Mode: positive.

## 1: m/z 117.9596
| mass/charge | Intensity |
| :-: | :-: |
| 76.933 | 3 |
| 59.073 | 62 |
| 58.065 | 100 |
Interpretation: Not annotated. Retention time: 314 s.

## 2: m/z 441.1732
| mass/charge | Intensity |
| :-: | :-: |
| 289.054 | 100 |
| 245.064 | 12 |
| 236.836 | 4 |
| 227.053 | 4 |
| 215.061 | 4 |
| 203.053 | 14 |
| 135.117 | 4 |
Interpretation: C19H30NaO10+; most likely C19H30O10 as [M+Na]+. No structure assigned. Estimated probability 0.97. Retention time: 310 s.
Ranked candidates for C19H30O10 [M+Na]+: CC(C)C1=CC(OC2OC(COC(=O)CC(=O)O)C(O)C(O)C2O)C(C)(O)CC1, p=0.13; C=CC(C)(CCC=C(C)CO)OC1OC(COC(=O)CC(=O)O)C(O)C(O)C1O (in silico), p=0.03; not listed, p=0.84
Annotated peaks: 135.117 = C10H15+; 203.053 = C6H12NaO6+; 245.064 = C8H14NaO7+; 289.054 = C11H13O9+

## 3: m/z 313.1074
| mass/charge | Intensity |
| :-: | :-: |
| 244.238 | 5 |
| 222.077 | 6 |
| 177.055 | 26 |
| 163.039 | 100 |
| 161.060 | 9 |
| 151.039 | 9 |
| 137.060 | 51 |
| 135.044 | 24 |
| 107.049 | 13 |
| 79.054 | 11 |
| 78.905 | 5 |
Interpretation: Ion formula C18H17O5+; adduct and structure open. Estimated probability 1.00. Retention time: 298 s.
Annotated peaks: 79.054 = C6H7+; 107.049 = C7H7O+; 135.044 = C8H7O2+; 137.060 = C8H9O2+; 151.039 = C8H7O3+; 161.060 = C10H9O2+; 163.039 = C9H7O3+; 177.055 = C10H9O3+

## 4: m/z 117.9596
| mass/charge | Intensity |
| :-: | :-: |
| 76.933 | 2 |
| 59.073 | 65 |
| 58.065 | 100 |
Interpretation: Unknown. Retention time: 319 s.

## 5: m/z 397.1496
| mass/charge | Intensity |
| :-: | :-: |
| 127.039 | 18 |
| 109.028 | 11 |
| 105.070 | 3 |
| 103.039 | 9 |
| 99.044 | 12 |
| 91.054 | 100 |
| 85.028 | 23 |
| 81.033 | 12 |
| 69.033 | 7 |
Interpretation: Ion formula C19H25O9+; adduct and structure open. Estimated probability 0.99. Retention time: 298 s.
Ranked candidates: CC(O)(CC(=O)O)CC(=O)OCC1OC(OCc2ccccc2)C(O)C(O)C1O as [M+H-H2O]+, p=0.30; CC(=O)OCC1OC(OCc2ccccc2)C(O)C(OC(C)=O)C1OC(C)=O as [M+H]+, p=0.12; not listed, p=0.58
Annotated peaks: 69.033 = C4H5O+; 81.033 = C5H5O+; 85.028 = C4H5O2+; 91.054 = C7H7+; 99.044 = C5H7O2+; 103.039 = C4H7O3+; 109.028 = C6H5O2+; 127.039 = C6H7O3+

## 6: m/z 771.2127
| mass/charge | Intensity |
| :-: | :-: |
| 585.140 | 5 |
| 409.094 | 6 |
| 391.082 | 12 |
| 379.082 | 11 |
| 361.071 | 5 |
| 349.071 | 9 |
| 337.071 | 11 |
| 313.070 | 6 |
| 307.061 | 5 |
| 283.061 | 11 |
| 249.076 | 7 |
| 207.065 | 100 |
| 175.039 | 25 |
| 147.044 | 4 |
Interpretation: Ion formula C37H39O18+; adduct and structure open. Likely class: Flavonoids. Estimated probability 1.00. Retention time: 295 s.
Annotated peaks: 147.044 = C9H7O2+; 175.039 = C10H7O3+; 207.065 = C11H11O4+; 249.076 = C13H13O5+; 283.061 = C16H11O5+; 307.061 = C18H11O5+; 313.070 = C17H13O6+; 337.071 = C19H13O6+; 349.071 = C20H13O6+; 361.071 = C21H13O6+; 379.082 = C21H15O7+; 391.082 = C22H15O7+

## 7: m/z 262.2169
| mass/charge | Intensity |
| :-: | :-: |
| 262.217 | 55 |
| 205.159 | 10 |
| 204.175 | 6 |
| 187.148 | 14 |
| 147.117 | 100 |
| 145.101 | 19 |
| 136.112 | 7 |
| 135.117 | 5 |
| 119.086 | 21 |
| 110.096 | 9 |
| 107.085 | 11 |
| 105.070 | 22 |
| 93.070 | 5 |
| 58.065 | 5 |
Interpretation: Ion formula C17H28NO+; adduct and structure open. Estimated probability 0.99. Retention time: 299 s.
Annotated peaks: 58.065 = C3H8N+; 93.070 = C7H9+; 105.070 = C8H9+; 107.085 = C8H11+; 110.096 = C7H12N+; 119.086 = C9H11+; 135.117 = C10H15+; 136.112 = C9H14N+; 145.101 = C11H13+; 147.117 = C11H15+; 187.148 = C14H19+ (C3H9NO lost); 204.175 = C14H22N+ (C3H6O lost); 205.159 = C14H21O+ (C3H7N lost); 262.217 = C17H28NO+ (precursor)

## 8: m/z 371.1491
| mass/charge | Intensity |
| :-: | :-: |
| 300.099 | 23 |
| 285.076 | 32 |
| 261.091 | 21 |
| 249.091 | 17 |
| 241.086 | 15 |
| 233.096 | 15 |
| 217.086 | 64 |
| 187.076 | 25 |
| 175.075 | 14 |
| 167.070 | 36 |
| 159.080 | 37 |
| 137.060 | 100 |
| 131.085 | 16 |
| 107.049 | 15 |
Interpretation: Ion formula C21H23O6+; adduct and structure open. Estimated probability 0.99. Retention time: 319 s.
Annotated peaks: 107.049 = C7H7O+; 131.085 = C10H11+; 137.060 = C8H9O2+; 159.080 = C11H11O+; 167.070 = C9H11O3+; 175.075 = C11H11O2+; 187.076 = C12H11O2+; 217.086 = C13H13O3+; 233.096 = C17H13O+; 241.086 = C15H13O3+; 249.091 = C17H13O2+; 261.091 = C18H13O2+; 285.076 = C16H13O5+ (C5H10O lost); 300.099 = C17H16O5+•

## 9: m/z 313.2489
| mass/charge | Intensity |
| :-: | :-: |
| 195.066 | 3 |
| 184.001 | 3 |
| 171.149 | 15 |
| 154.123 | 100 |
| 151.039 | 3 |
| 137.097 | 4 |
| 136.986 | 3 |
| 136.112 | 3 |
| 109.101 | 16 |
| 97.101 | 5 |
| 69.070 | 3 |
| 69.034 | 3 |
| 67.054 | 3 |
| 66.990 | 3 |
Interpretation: Ion formula C17H33N2O3+; adduct and structure open. Estimated probability 0.95. Retention time: 312 s.
Annotated peaks: 97.101 = C7H13+; 109.101 = C8H13+; 154.123 = C9H16NO+; 171.149 = C9H19N2O+

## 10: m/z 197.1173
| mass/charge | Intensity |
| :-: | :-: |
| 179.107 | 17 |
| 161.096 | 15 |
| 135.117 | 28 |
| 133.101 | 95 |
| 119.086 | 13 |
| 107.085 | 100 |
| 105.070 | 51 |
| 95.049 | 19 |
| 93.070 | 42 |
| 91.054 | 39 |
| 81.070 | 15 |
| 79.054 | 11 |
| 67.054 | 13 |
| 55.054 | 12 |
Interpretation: C11H17O3+; most likely C11H16O3 as [M+H]+. No structure assigned. Estimated probability 0.94. Retention time: 316 s.
Ranked candidates for C11H16O3 [M+H]+: Loliolide, CC1(C)CC(O)CC2(C)OC(=O)C=C12, p=0.28; 9-ethyl-8-hydroxy-4-oxatricyclo[5.2.1.02,6]decan-3-one, CCC1C(O)C2CC1C1C(=O)OCC21, p=0.09; 8-hydroxy-5,5-dimethyl-4-oxatricyclo[5.2.1.02,6]decan-3-one, CC1(C)OC(=O)C2C3CC(O)C(C3)C21, p=0.07; 8-ethyl-9-hydroxy-4-oxatricyclo[5.2.1.02,6]decan-3-one, CCC1C(O)C2CC1C1COC(=O)C21, p=0.06; not listed, p=0.50
Annotated peaks: 55.054 = C4H7+; 67.054 = C5H7+; 79.054 = C6H7+; 81.070 = C6H9+; 91.054 = C7H7+; 93.070 = C7H9+; 95.049 = C6H7O+; 105.070 = C8H9+ (C3H8O3 lost); 107.085 = C8H11+ (C3H6O3 lost); 119.086 = C9H11+ (C2H6O3 lost); 133.101 = C10H13+ (CH2O2 + H2O lost); 135.117 = C10H15+ (CH2O3 lost); 161.096 = C11H13O+ (2 H2O lost); 179.107 = C11H15O2+ (H2O lost)

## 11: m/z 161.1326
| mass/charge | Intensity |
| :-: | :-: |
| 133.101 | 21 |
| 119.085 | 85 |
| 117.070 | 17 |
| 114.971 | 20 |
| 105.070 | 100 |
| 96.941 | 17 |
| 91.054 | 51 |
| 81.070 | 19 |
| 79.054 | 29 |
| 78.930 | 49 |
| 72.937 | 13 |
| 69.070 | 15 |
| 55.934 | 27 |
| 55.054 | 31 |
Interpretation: Ion formula C12H17+; adduct and structure open. Estimated probability 1.00. Retention time: 328 s.
Annotated peaks: 55.054 = C4H7+; 69.070 = C5H9+ (C7H8 lost); 79.054 = C6H7+ (C6H10 lost); 81.070 = C6H9+ (C6H8 lost); 91.054 = C7H7+ (C5H10 lost); 105.070 = C8H9+ (C4H8 lost); 117.070 = C9H9+ (C3H8 lost); 119.085 = C9H11+ (C3H6 lost); 133.101 = C10H13+ (C2H4 lost)

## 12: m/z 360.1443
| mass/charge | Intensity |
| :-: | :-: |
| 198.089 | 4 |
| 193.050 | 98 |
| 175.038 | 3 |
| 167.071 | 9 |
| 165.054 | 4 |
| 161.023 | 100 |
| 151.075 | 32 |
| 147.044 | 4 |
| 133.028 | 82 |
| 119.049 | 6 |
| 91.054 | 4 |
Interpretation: Ion formula C19H22NO6+; adduct and structure open. Estimated probability 1.00. Retention time: 337 s.
Annotated peaks: 91.054 = C7H7+; 119.049 = C8H7O+; 133.028 = C8H5O2+; 151.075 = C9H11O2+; 161.023 = C9H5O3+; 193.050 = C10H9O4+

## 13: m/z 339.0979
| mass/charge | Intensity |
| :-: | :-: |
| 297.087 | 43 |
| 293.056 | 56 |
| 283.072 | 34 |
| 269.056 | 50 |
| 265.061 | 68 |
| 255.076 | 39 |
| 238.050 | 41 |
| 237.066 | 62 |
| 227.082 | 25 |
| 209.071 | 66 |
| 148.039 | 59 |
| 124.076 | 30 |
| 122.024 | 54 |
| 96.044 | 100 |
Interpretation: C18H15N2O5+; most likely C18H14N2O5 as [M+H]+. No structure assigned. Estimated probability 0.72. Retention time: 338 s.
Annotated peaks: 96.044 = C5H6NO+; 122.024 = C6H4NO2+; 148.039 = C8H6NO2+; 209.071 = C13H9N2O+; 227.082 = C13H11N2O2+; 237.066 = C14H9N2O2+; 238.050 = C14H8NO3+; 255.076 = C14H11N2O3+ (C4H4O2 lost); 265.061 = C15H9N2O3+ (C3H6O2 lost); 269.056 = C14H9N2O4+ (C4H6O lost); 283.072 = C15H11N2O4+ (C3H4O lost); 293.056 = C16H9N2O4+ (C2H6O lost); 297.087 = C16H13N2O4+ (C2H2O lost)

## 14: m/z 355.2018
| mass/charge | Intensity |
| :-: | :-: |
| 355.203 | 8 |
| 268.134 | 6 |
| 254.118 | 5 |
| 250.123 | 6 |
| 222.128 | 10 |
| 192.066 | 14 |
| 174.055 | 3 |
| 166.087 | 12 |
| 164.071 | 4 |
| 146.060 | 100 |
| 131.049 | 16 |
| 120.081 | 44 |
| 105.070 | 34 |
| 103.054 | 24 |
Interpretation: Ion formula C21H27N2O3+; adduct and structure open. Estimated probability 0.99. Retention time: 303 s.
Annotated peaks: 103.054 = C8H7+; 105.070 = C8H9+; 120.081 = C8H10N+; 131.049 = C9H7O+; 146.060 = C9H8NO+; 166.087 = C9H12NO2+; 192.066 = C10H10NO3+; 222.128 = C16H16N+; 250.123 = C17H16NO+; 254.118 = C16H16NO2+; 268.134 = C17H18NO2+ (C4H9NO lost); 355.203 = C21H27N2O3+ (precursor)

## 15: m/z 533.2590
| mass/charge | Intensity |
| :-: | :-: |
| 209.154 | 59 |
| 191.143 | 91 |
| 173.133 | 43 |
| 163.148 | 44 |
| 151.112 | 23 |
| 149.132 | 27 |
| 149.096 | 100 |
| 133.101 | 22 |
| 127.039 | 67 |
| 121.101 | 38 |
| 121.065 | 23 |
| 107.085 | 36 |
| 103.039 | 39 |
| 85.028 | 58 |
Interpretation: Ion formula C25H41O12+; adduct and structure open. Estimated probability 1.00. Retention time: 310 s.
Annotated peaks: 85.028 = C4H5O2+; 103.039 = C4H7O3+; 107.085 = C8H11+; 121.065 = C8H9O+; 121.101 = C9H13+; 127.039 = C6H7O3+; 133.101 = C10H13+; 149.096 = C10H13O+; 149.132 = C11H17+; 151.112 = C10H15O+; 163.148 = C12H19+; 173.133 = C13H17+; 191.143 = C13H19O+; 209.154 = C13H21O2+

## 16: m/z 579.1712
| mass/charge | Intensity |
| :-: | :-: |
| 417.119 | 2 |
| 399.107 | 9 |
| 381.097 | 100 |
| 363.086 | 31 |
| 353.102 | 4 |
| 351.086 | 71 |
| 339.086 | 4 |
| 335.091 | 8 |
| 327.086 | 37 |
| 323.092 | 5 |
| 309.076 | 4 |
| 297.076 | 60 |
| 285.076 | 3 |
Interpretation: C27H31O14+; most likely C27H30O14 as [M+H]+. No structure assigned. Likely class: Flavonoids. Estimated probability 0.99. Retention time: 335 s.
Annotated peaks: 297.076 = C17H13O5+; 323.092 = C19H15O5+; 327.086 = C18H15O6+; 335.091 = C20H15O5+; 339.086 = C19H15O6+; 351.086 = C20H15O6+; 353.102 = C20H17O6+; 381.097 = C21H17O7+; 399.107 = C21H19O8+

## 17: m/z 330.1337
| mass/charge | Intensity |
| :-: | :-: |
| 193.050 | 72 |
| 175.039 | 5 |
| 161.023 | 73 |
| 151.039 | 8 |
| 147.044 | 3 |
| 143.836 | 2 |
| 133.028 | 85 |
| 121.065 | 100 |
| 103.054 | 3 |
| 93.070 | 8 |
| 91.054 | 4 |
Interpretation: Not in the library, but it fragments like feruloyltyramine (COc1cc(C=CC(=O)NCCc2ccc(O)cc2)ccc1O) offset by +15.9949 = +O. Ion C18H20NO5+, neutral C18H19NO5. The link is tentative. Retention time: 326 s.
Annotated peaks: 91.054 = C7H7+; 93.070 = C7H9+; 103.054 = C8H7+; 121.065 = C8H9O+; 133.028 = C8H5O2+; 151.039 = C8H7O3+; 161.023 = C9H5O3+; 193.050 = C10H9O4+

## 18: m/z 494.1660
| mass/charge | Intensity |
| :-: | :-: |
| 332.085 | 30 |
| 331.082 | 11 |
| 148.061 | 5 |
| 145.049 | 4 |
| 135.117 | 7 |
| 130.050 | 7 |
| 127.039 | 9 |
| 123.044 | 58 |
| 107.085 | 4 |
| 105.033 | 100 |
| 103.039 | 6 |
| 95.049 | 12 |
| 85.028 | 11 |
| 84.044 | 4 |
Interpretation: Ion formula C23H28NO11+; adduct and structure open. Estimated probability 0.93. Retention time: 322 s.
Annotated peaks: 85.028 = C4H5O2+; 95.049 = C6H7O+; 103.039 = C4H7O3+; 105.033 = C7H5O+; 123.044 = C7H7O2+; 127.039 = C6H7O3+; 135.117 = C10H15+; 145.049 = C6H9O4+

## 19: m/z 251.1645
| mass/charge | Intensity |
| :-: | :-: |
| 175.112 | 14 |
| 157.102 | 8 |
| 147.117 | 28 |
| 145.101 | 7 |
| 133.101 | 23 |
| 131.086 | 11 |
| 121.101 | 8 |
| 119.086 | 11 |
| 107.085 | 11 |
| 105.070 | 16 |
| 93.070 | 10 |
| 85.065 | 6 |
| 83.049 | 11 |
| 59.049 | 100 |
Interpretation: Ion formula C15H23O3+; adduct and structure open. Estimated probability 1.00. Retention time: 302 s.
Annotated peaks: 59.049 = C3H7O+; 83.049 = C5H7O+; 85.065 = C5H9O+; 93.070 = C7H9+; 105.070 = C8H9+; 107.085 = C8H11+; 119.086 = C9H11+; 121.101 = C9H13+; 131.086 = C10H11+; 133.101 = C10H13+; 145.101 = C11H13+; 147.117 = C11H15+; 157.102 = C12H13+ (C3H10O3 lost); 175.112 = C12H15O+ (C3H8O2 lost)

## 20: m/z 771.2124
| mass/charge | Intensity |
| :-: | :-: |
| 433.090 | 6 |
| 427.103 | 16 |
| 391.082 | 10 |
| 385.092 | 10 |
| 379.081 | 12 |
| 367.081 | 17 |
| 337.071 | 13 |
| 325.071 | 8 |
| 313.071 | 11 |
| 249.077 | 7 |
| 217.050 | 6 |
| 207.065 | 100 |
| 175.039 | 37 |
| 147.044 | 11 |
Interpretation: Ion formula C37H39O18+; adduct and structure open. Likely class: Flavonoids. Estimated probability 1.00. Retention time: 327 s.
Annotated peaks: 147.044 = C9H7O2+; 175.039 = C10H7O3+; 207.065 = C11H11O4+; 217.050 = C12H9O4+; 313.071 = C17H13O6+; 325.071 = C18H13O6+; 337.071 = C19H13O6+; 367.081 = C20H15O7+; 379.081 = C21H15O7+; 385.092 = C20H17O8+; 391.082 = C22H15O7+; 427.103 = C22H19O9+; 433.090 = C24H17O8+

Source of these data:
Sample origin: Piper
Mass spectrometer: Orbitrap ID-X
Preparation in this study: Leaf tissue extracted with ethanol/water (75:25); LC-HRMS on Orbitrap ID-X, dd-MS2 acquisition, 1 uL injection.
Extract: ethanol/water 75:25
Material: leaf
Method: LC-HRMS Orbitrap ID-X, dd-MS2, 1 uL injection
Title: Piper Plants LC-HRMS Screening
Tags: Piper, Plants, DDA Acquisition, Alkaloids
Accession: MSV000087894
